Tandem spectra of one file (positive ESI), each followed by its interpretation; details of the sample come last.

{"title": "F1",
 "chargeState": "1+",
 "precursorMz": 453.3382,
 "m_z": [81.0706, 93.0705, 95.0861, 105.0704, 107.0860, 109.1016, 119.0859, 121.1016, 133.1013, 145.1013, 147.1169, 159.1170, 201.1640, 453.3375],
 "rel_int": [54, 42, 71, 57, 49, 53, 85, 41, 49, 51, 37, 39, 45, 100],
 "assignment": ["C6H9+", "C7H9+", "C7H11+", "C8H9+", "C8H11+", "C8H13+", "C9H11+", "C9H13+", "C10H13+", "C11H13+", "C11H15+", "C12H15+", "C15H21+", "precursor"]}
Ion formula C30H45O3+; adduct and structure open. Class: Prenol lipids. Confidence 1.00. CE 27.5.

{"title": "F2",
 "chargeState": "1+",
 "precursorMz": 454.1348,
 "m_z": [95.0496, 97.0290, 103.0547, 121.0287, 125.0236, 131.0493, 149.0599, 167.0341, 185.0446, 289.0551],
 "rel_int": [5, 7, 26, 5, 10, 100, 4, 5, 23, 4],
 "assignment": ["C6H7O+", "C5H5O2+", "C8H7+", "C7H5O2+", "C6H5O3+", "C9H7O+", "C9H9O2+", "C8H7O4+", "C8H9O5+", "C11H13O9+ (C9H11NO2 lost)"]}
Best formula C20H20O11 as [M+NH4]+; not identified further. CE 27.5.

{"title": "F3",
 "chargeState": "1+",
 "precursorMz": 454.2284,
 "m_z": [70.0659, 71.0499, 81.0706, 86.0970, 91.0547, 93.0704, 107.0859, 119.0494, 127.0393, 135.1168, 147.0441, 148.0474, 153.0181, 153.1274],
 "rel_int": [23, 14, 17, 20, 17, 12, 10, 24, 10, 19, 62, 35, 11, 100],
 "assignment": ["", "C4H7O+", "C6H9+", "", "C7H7+", "C7H9+", "C8H11+", "C8H7O+", "C6H7O3+", "C10H15+", "C9H7O2+", "", "C7H5O4+", "C10H17O+"]}
Ion formula C19H36NO11+; adduct and structure open. Confidence 1.00. CE 27.5.

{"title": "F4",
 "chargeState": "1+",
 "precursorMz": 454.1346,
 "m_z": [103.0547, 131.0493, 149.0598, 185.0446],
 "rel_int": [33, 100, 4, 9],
 "assignment": ["C8H7+", "C9H7O+", "C9H9O2+", "C8H9O5+"]}
Best formula C20H20O11 as [M+NH4]+; not identified further. CE 27.5.

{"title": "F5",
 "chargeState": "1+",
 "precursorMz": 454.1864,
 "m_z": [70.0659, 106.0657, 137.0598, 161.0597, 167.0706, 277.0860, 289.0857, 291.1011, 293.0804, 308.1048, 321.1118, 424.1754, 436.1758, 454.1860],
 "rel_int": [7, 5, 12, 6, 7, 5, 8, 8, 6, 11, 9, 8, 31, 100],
 "assignment": ["C4H8N+", "C7H8N+", "C8H9O2+", "C10H9O2+", "C9H11O3+", "C18H13O3+ (C7H15NO4 lost)", "C19H13O3+ (C6H15NO4 lost)", "", "C18H13O4+ (C7H15NO3 lost)", "C19H16O4+•", "C20H17O4+ (C5H11NO3 lost)", "C24H26NO6+ (CH2O lost)", "C25H26NO6+ (H2O lost)", "precursor"]}
Ion formula C25H28NO7+; adduct and structure open. Confidence 0.94. CE 27.5.

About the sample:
Species named by the depositors: Solidago canadensis
MS platform: Q Exactive
Project: Reference metabolome of Solidago canadensis, several tissues, redundant spectra removed
